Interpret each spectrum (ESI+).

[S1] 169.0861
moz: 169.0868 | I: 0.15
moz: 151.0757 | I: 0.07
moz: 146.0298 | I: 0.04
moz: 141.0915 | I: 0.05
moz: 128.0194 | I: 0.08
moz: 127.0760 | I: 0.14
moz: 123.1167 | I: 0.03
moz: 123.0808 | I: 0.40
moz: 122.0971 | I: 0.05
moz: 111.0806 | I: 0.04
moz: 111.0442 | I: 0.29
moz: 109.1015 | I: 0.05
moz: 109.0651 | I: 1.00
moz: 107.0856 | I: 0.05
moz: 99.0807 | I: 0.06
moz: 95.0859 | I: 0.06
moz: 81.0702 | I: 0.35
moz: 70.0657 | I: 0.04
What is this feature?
The ion is C9H13O3+. Elutes at 3.0 min.
Peaks:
  169.0868 C9H13O3+ (precursor)
  151.0757 C9H11O2+
  141.0915 C8H13O2+
  127.0760 C7H11O2+
  123.0808 C8H11O+
  111.0806 C7H11O+
  111.0442 C6H7O2+
  109.0651 C7H9O+
  107.0856 C8H11+
  99.0807 C6H11O+
  95.0859 C7H11+
  81.0702 C6H9+

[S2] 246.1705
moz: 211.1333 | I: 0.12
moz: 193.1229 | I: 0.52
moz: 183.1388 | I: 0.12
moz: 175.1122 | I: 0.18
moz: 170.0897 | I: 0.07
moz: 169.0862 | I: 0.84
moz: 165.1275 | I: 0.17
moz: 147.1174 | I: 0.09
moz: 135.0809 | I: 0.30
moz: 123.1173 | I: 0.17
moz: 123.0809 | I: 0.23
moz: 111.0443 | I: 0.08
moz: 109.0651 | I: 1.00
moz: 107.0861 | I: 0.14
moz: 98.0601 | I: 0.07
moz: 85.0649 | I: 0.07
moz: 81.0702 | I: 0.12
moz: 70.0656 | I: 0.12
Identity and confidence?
Likely formula C12H20O4 ([M+NH4]+, ion C12H24NO4+). Elutes at 3.0 min.
Peaks:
  211.1333 C12H19O3+
  193.1229 C12H17O2+
  183.1388 C11H19O2+
  175.1122 C12H15O+
  169.0862 C9H13O3+
  165.1275 C11H17O+
  147.1174 C11H15+
  135.0809 C9H11O+
  123.1173 C9H15+
  123.0809 C8H11O+
  111.0443 C6H7O2+
  109.0651 C7H9O+
  107.0861 C8H11+
  85.0649 C5H9O+
  81.0702 C6H9+

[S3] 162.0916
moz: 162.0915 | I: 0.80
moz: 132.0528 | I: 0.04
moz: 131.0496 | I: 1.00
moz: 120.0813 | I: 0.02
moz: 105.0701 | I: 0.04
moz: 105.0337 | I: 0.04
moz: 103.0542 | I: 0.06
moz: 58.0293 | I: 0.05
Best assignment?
The ion is C10H12NO+. Elutes at 3.1 min.
Peaks:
  162.0915 C10H12NO+ (precursor)
  131.0496 C9H7O+
  105.0337 C7H5O+
  103.0542 C8H7+
  58.0293 C2H4NO+

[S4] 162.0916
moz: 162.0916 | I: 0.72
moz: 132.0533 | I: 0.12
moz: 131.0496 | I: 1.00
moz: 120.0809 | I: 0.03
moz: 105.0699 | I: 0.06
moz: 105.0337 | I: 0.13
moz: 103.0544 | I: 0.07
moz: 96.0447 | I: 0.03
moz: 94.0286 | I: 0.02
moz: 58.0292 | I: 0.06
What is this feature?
The ion is C10H12NO+. Elutes at 3.1 min.
Peaks:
  162.0916 C10H12NO+ (precursor)
  131.0496 C9H7O+
  105.0699 C8H9+
  105.0337 C7H5O+
  103.0544 C8H7+
  58.0292 C2H4NO+

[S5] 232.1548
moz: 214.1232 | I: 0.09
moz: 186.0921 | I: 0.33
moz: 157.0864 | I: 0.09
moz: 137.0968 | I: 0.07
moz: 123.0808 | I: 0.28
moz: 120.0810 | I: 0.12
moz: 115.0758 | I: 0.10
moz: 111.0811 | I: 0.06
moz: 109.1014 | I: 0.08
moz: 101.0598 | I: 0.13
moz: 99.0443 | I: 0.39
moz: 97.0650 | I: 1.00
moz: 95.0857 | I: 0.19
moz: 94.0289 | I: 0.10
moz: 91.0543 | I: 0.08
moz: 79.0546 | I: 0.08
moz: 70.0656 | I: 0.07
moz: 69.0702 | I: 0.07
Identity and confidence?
Likely formula C11H18O4 ([M+NH4]+, ion C11H22NO4+). Elutes at 3.1 min.
Peaks:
  157.0864 C8H13O3+
  137.0968 C9H13O+
  123.0808 C8H11O+
  115.0758 C6H11O2+
  111.0811 C7H11O+
  109.1014 C8H13+
  101.0598 C5H9O2+
  99.0443 C5H7O2+
  97.0650 C6H9O+
  95.0857 C7H11+
  91.0543 C7H7+
  79.0546 C6H7+
  69.0702 C5H9+

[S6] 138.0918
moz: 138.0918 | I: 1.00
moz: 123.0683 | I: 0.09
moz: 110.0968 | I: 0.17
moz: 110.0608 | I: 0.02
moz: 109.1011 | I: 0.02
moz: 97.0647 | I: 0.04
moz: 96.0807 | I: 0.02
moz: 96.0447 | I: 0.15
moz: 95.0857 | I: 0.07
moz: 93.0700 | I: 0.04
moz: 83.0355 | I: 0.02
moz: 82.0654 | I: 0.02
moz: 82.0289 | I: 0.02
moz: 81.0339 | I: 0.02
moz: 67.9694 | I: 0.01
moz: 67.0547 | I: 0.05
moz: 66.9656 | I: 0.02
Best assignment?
The ion is C8H12NO+. Elutes at 3.1 min.
Peaks:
  138.0918 C8H12NO+ (precursor)
  123.0683 C7H9NO+•
  110.0968 C7H12N+
  110.0608 C6H8NO+
  97.0647 C6H9O+
  96.0807 C6H10N+
  96.0447 C5H6NO+
  95.0857 C7H11+
  93.0700 C7H9+
  82.0654 C5H8N+
  82.0289 C4H4NO+
  81.0339 C5H5O+
  67.0547 C5H7+

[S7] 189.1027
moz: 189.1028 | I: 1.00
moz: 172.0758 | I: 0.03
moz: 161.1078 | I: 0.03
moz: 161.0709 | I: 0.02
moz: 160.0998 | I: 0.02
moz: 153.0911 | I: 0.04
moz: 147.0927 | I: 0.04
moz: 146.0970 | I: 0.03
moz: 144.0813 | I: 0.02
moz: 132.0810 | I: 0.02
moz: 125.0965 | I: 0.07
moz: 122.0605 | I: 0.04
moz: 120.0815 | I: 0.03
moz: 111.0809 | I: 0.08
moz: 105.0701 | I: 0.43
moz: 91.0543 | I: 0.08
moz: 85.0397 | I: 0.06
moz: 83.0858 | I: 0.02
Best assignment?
The ion is C11H13N2O+. Elutes at 3.1 min.
Peaks:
  189.1028 C11H13N2O+ (precursor)
  172.0758 C11H10NO+
  161.1078 C10H13N2+
  161.0709 C9H9N2O+
  147.0927 C9H11N2+
  146.0970 C10H12N+
  144.0813 C10H10N+
  132.0810 C9H10N+
  122.0605 C7H8NO+
  120.0815 C8H10N+
  111.0809 C7H11O+
  105.0701 C8H9+
  91.0543 C7H7+
  85.0397 C3H5N2O+

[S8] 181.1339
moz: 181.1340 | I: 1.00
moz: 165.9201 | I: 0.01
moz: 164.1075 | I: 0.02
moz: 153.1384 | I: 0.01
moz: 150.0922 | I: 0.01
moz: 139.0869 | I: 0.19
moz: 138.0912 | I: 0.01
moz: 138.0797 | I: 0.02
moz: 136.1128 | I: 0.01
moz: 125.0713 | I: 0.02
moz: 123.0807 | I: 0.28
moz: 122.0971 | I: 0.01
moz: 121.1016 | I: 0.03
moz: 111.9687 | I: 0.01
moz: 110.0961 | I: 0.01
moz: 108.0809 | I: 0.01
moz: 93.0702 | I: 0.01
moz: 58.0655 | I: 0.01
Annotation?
The ion is C10H17N2O+. Elutes at 3.1 min.
Peaks:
  181.1340 C10H17N2O+ (precursor)
  164.1075 C10H14NO+
  153.1384 C9H17N2+
  139.0869 C7H11N2O+
  138.0912 C8H12NO+
  136.1128 C9H14N+
  125.0713 C6H9N2O+
  123.0807 C8H11O+
  121.1016 C9H13+
  110.0961 C7H12N+
  108.0809 C7H10N+
  93.0702 C7H9+

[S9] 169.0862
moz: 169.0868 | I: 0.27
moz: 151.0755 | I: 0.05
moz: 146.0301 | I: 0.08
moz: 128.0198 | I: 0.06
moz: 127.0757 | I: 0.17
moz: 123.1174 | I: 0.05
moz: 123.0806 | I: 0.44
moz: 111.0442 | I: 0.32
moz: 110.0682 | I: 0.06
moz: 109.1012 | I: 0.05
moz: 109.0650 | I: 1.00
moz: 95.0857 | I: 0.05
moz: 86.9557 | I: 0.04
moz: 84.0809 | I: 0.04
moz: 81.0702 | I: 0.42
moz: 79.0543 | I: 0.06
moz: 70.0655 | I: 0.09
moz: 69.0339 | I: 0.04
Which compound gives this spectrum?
The ion is C9H13O3+. Elutes at 3.1 min.
Peaks:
  169.0868 C9H13O3+ (precursor)
  151.0755 C9H11O2+
  127.0757 C7H11O2+
  123.0806 C8H11O+
  111.0442 C6H7O2+
  109.0650 C7H9O+
  95.0857 C7H11+
  81.0702 C6H9+
  79.0543 C6H7+
  69.0339 C4H5O+

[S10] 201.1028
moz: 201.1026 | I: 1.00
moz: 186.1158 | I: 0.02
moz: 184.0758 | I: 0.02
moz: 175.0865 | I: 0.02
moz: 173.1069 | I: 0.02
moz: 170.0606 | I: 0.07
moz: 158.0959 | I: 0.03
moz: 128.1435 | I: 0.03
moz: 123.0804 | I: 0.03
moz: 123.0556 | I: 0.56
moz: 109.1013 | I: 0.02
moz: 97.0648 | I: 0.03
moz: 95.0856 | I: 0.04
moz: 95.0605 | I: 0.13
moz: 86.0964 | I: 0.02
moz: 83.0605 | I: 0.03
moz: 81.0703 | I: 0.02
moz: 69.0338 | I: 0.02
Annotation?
The ion is C12H13N2O+. Elutes at 3.1 min.
Peaks:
  201.1026 C12H13N2O+ (precursor)
  175.0865 C10H11N2O+
  170.0606 C11H8NO+
  158.0959 C11H12N+
  123.0804 C8H11O+
  123.0556 C6H7N2O+
  95.0605 C5H7N2+
  83.0605 C4H7N2+
  69.0338 C4H5O+

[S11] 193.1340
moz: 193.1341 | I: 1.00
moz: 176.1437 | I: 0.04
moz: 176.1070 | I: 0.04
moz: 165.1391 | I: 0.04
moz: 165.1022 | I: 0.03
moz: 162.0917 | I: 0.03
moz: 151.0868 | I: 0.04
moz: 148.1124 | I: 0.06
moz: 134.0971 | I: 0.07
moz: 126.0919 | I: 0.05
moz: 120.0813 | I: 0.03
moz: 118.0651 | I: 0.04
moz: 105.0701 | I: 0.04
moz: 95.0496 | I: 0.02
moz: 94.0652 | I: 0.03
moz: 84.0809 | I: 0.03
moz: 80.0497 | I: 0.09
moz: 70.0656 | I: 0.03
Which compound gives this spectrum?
Likely formula C11H16N2O ([M+H]+, ion C11H17N2O+). Elutes at 3.1 min.
Peaks:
  193.1341 C11H17N2O+ (precursor)
  176.1070 C11H14NO+
  165.1391 C10H17N2+
  165.1022 C9H13N2O+
  162.0917 C10H12NO+
  151.0868 C8H11N2O+
  148.1124 C10H14N+
  134.0971 C9H12N+
  126.0919 C7H12NO+
  120.0813 C8H10N+
  118.0651 C8H8N+
  105.0701 C8H9+
  95.0496 C6H7O+
  94.0652 C6H8N+
  84.0809 C5H10N+
  80.0497 C5H6N+
  70.0656 C4H8N+

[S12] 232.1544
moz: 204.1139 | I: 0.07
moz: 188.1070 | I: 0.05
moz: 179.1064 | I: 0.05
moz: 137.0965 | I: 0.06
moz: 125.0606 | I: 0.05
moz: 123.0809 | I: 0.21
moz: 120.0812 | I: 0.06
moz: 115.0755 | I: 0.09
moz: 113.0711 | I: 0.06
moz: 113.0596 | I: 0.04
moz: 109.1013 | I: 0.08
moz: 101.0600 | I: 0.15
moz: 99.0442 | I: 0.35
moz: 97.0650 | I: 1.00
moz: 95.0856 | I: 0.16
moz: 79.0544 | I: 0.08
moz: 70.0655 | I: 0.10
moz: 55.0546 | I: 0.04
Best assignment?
The ion is C11H22NO4+. Elutes at 3.2 min.
Peaks:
  179.1064 C11H15O2+
  137.0965 C9H13O+
  125.0606 C7H9O2+
  123.0809 C8H11O+
  115.0755 C6H11O2+
  113.0596 C6H9O2+
  109.1013 C8H13+
  101.0600 C5H9O2+
  99.0442 C5H7O2+
  97.0650 C6H9O+
  95.0856 C7H11+
  79.0544 C6H7+
  55.0546 C4H7+

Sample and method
Organism or sample type: Homo sapiens
Acquired on: Q Exactive
Treatment: hydrogen peroxide bleaching
Method: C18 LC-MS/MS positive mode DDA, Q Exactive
Material: tooth crown (enamel and dentin)
Dataset: phase 3 300 human teeth samples
Repository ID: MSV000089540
